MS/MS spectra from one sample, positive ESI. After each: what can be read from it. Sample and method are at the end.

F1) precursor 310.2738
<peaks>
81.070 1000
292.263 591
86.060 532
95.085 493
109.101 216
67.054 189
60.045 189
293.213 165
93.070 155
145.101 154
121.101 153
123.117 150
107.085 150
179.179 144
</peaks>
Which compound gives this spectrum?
Composition C19H36NO2+; not identified further. Estimated probability 1.00. RT 5.9 min.

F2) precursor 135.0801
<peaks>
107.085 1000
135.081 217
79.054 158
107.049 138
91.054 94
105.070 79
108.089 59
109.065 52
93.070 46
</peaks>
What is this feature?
Fragment formulas: 107.085 C8H11+, 79.054 C6H7+. Composition C9H11O+; not identified further. Likely class: Benzene and substituted derivatives. Estimated probability 1.00. RT 5.7 min.

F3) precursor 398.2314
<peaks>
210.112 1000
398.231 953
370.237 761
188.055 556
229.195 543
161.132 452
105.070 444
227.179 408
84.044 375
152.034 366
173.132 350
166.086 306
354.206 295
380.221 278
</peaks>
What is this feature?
Assigned ions: 370.237 C23H32NO3+, 229.195 C17H25+, 210.112 C11H16NO3+. Likely formula C24H31NO4 ([M+H]+, ion C24H32NO4+). Estimated probability 0.96. RT 5.9 min.
Possible structures for C24H31NO4 [M+H]+ (probability): Altercrasin E, CC=CC1C=C2C=CC3CC(C)CCC3C2(C)C(=O)C12C(=O)NC(C(C)O)C2=O, p=0.10; CC=CC=CC1C=CC2CC(C)C=CC2C1(C)C(O)=C1C(=O)NC(C(C)O)C1=O (in silico), p=0.10; other, p=0.80

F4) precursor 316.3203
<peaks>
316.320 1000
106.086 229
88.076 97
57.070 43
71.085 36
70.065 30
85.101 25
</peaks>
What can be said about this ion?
Fragments: 85.101 C6H13+, 71.085 C5H11+, 57.070 C4H9+. Composition C19H42NO2+; not identified further. Estimated probability 1.00. RT 6.1 min.

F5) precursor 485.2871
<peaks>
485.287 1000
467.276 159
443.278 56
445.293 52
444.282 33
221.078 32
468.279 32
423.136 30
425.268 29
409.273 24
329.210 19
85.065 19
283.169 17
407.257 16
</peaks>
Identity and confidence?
Fragment formulas: 467.276 C27H40NaO5+, 443.278 C27H39O5+, 221.078 C10H14NaO4+. Likely formula C27H42O6 ([M+Na]+, ion C27H42NaO6+). Likely class: Steroids and steroid derivatives. Estimated probability 0.94. RT 6.0 min.

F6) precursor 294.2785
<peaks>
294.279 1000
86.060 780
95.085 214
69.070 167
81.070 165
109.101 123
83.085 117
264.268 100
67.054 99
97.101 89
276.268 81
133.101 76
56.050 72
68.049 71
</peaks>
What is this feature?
Assigned ions: 95.085 C7H11+, 86.060 C4H8NO+, 69.070 C5H9+. Composition C19H36NO+; not identified further. Estimated probability 0.99. RT 6.1 min.

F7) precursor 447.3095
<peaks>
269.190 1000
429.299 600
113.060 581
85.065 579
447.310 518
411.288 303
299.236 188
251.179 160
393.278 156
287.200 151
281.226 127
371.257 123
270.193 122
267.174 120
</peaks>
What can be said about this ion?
Fragments: 429.299 C27H41O4+, 269.190 C19H25O+, 113.060 C6H9O2+, 85.065 C5H9O+. Composition C27H43O5+; not identified further. Likely class: Steroids and steroid derivatives. Estimated probability 1.00. RT 6.1 min.

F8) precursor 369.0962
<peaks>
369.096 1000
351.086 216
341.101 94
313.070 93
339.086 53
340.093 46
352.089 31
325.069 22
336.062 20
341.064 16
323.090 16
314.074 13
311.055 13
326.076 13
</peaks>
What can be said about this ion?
Composition C20H17O7+; not identified further. Likely class: Anthracenes. Estimated probability 1.00. RT 5.8 min.

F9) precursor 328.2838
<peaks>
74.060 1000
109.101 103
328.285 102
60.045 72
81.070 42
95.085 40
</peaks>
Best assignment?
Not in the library, but it fragments like 3-hydroxyhexadecanoyl serine (CCCCCCCCCCCCCC(O)CC(=O)NC(CO)C(=O)O) offset by -31.9898 = -O2. 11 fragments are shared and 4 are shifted. That gives C19H37NO3 ([M+H]+). The link is tentative. RT 6.1 min.

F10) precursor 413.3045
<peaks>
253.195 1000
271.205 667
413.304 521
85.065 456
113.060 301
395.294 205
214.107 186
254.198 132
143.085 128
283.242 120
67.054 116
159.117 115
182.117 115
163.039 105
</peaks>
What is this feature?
Composition C27H41O3+; not identified further. Estimated probability 1.00. RT 6.1 min.

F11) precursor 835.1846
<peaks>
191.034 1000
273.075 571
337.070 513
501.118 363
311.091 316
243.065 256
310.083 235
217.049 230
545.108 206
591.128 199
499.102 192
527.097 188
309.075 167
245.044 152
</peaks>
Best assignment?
No confident match or formula. RT 6.0 min.

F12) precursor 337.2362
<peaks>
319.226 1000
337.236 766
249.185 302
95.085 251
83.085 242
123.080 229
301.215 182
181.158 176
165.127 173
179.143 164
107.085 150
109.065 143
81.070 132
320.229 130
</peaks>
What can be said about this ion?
Likely formula C20H32O4 ([M+H]+, ion C20H33O4+). Estimated probability 0.84. RT 5.8 min.
Possible structures for C20H32O4 [M+H]+ (probability): Bicyclo Prostaglandin E1, CCCCC1C(=O)CCC2C(CCCCCCC(=O)O)C(=O)CC12, p=0.07; CCCCCc1oc(C2OC2CCCCCCC(=O)O)c(C)c1C (in silico), p=0.04; other, p=0.89

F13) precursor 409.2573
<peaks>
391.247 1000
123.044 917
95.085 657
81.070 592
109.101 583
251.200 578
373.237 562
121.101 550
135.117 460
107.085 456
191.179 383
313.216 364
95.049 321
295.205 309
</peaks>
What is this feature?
Main product ions: 391.247 C23H35O5+, 123.044 C7H7O2+, 95.085 C7H11+. Composition C23H37O6+; not identified further. Estimated probability 0.94. RT 5.8 min.

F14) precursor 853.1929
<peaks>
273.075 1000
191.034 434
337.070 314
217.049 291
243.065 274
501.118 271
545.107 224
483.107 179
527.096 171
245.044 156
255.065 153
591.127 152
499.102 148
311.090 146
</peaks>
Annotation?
Unknown. RT 6.0 min.

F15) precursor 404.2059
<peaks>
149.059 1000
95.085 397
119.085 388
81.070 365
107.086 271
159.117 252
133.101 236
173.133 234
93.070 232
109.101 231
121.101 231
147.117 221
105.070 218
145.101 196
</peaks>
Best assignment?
Fragment formulas: 149.059 C9H9O2+, 95.085 C7H11+. Composition C22H30NO6+; not identified further. Estimated probability 0.99. RT 6.0 min.

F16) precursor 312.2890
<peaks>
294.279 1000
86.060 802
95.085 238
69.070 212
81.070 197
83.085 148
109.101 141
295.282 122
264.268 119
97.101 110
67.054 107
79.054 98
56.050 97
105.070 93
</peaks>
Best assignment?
Fragment formulas: 294.279 C19H36NO+, 95.085 C7H11+, 86.060 C4H8NO+. Composition C19H38NO2+; not identified further. Estimated probability 1.00. RT 6.1 min.

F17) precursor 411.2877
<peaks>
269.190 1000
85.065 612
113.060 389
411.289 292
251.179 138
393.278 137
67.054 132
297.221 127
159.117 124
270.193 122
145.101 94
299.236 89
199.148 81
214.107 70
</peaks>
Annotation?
Tentative composition C27H39O3+. This ion alone may not settle the call. Estimated probability 0.80. RT 5.7 min.

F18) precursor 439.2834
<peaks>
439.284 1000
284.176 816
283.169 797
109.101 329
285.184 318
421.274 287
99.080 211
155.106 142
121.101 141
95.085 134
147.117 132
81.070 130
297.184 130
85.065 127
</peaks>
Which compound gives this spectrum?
Main product ions: 283.169 C19H23O2+, 109.101 C8H13+. Composition C28H39O4+; not identified further. Estimated probability 0.99. RT 5.9 min.

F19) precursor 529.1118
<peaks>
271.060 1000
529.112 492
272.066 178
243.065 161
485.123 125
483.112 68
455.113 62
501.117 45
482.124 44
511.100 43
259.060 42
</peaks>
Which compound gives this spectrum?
Assigned ions: 485.123 C28H21O8+, 271.060 C15H11O5+, 243.065 C14H11O4+. Likely formula C29H20O10 ([M+H]+, ion C29H21O10+). Estimated probability 0.98. RT 5.8 min.

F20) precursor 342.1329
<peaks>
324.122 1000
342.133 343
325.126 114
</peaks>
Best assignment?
Likely formula C19H19NO5 ([M+H]+, ion C19H20NO5+). Estimated probability 0.91. RT 5.8 min.

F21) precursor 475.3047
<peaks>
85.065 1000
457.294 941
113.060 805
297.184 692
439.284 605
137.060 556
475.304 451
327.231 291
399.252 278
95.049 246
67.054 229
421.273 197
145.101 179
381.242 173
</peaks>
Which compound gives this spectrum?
Composition C28H43O6+; not identified further. Estimated probability 0.99. RT 5.8 min.

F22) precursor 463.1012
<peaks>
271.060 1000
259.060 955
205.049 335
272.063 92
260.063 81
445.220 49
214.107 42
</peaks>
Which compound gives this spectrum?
No annotation. RT 6.1 min.

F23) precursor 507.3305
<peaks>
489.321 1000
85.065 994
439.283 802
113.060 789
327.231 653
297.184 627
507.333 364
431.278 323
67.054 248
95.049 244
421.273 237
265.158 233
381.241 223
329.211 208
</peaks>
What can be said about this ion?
Composition C29H47O7+; not identified further. Estimated probability 0.94. RT 5.8 min.

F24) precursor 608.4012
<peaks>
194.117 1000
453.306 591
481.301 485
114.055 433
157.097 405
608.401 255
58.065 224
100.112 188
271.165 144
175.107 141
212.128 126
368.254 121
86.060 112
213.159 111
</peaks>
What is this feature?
Composition C31H54N5O7+; not identified further. Likely class: Peptidomimetics. Estimated probability 1.00. RT 5.7 min.

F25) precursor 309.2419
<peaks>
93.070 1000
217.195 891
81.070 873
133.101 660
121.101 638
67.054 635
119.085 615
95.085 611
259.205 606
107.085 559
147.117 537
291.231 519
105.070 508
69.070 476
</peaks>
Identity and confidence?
Composition C19H33O3+; not identified further. Estimated probability 1.00. RT 6.1 min.

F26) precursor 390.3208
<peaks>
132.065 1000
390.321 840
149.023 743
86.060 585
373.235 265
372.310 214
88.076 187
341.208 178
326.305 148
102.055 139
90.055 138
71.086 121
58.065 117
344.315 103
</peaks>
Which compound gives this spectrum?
Fragments: 372.310 C21H42NO4+, 132.065 C5H10NO3+, 86.060 C4H8NO+. Likely formula C21H43NO5 ([M+H]+, ion C21H44NO5+). Estimated probability 0.98. RT 6.1 min.

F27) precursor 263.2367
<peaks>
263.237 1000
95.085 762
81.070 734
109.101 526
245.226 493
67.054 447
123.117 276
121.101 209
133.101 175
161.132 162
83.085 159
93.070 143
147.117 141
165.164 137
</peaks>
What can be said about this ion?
Composition C18H31O+; not identified further. Likely class: Fatty Acyls. Estimated probability 1.00. RT 6.0 min.

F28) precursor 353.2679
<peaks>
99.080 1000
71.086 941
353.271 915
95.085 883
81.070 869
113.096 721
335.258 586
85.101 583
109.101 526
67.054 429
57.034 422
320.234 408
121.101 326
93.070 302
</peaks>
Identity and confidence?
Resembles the [M+H-H2O]+ spectrum of FA 18:1;O2 (m/z 297.2424); the precursor differs by +C3H4O. 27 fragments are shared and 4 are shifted. Ion formula C21H37O4+. The formula is firmer than the structure. RT 5.7 min.

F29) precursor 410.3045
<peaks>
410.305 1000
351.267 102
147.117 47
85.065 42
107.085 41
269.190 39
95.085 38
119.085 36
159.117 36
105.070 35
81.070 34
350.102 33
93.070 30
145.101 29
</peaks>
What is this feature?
Assigned ions: 351.267 C25H35O+, 147.117 C11H15+. Composition C27H40NO2+; not identified further. Estimated probability 0.93. RT 5.7 min.

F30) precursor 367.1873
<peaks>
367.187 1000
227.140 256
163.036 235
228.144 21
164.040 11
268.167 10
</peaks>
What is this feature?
Likely formula C21H28O4 ([M+Na]+, ion C21H28NaO4+). Estimated probability 0.90. RT 5.7 min.
Possible structures for C21H28O4 [M+Na]+ (probability): CC1CC(=O)C2=C(O1)OC1(C)CCC3C(C)(C)C=CC(=O)C3(C)C1C2, p=0.16; CC1CC2=C(CC3C(C)(CCC4C(C)(C)C=CC(=O)C43C)O2)C(=O)O1, p=0.09; CC(C=O)=CCCC(C)C1=CCC2(C)OC3=C(CC12)C(=O)CCC3O, p=0.05; other, p=0.70

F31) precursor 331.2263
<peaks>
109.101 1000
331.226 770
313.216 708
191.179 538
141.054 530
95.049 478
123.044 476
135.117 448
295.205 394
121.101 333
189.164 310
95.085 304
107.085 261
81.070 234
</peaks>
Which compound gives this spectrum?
Composition C21H31O3+; not identified further. Likely class: Prenol lipids. Estimated probability 1.00. RT 5.7 min.

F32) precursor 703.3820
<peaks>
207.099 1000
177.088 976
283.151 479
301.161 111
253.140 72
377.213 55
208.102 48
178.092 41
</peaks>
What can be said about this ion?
Unassigned. RT 5.9 min.

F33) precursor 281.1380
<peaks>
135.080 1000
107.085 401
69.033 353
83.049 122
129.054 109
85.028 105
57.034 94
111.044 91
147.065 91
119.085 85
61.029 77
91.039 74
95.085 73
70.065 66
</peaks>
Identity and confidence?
Composition C15H21O5+; not identified further. Estimated probability 1.00. RT 5.8 min.
Possible structures for C15H22O6 [M+H-H2O]+ (probability): Cc1ccc(C2OC(CO)C(O)C(C(O)CO)O2)cc1C, p=0.27; Cc1ccc(C2OCC(O)C(C(O)C(O)CO)O2)cc1C, p=0.09; Cc1ccc(C2OCC(O)C(C(O)C(O)CO)O2)c(C)c1, p=0.07; other, p=0.57

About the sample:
Source: Alternaria
Acquired on: Q Exactive
Study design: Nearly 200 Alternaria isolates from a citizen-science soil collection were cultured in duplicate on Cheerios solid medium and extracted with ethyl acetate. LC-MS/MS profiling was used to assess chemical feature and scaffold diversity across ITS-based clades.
Run details: method: C18 reverse phase, positive ESI, Q Exactive; extract: ethyl acetate; time: 3 weeks; material: fungal culture extract
Data set: Chemical and Genetic Fungal Diversity
Tags: LCMS, ALTERNARIA
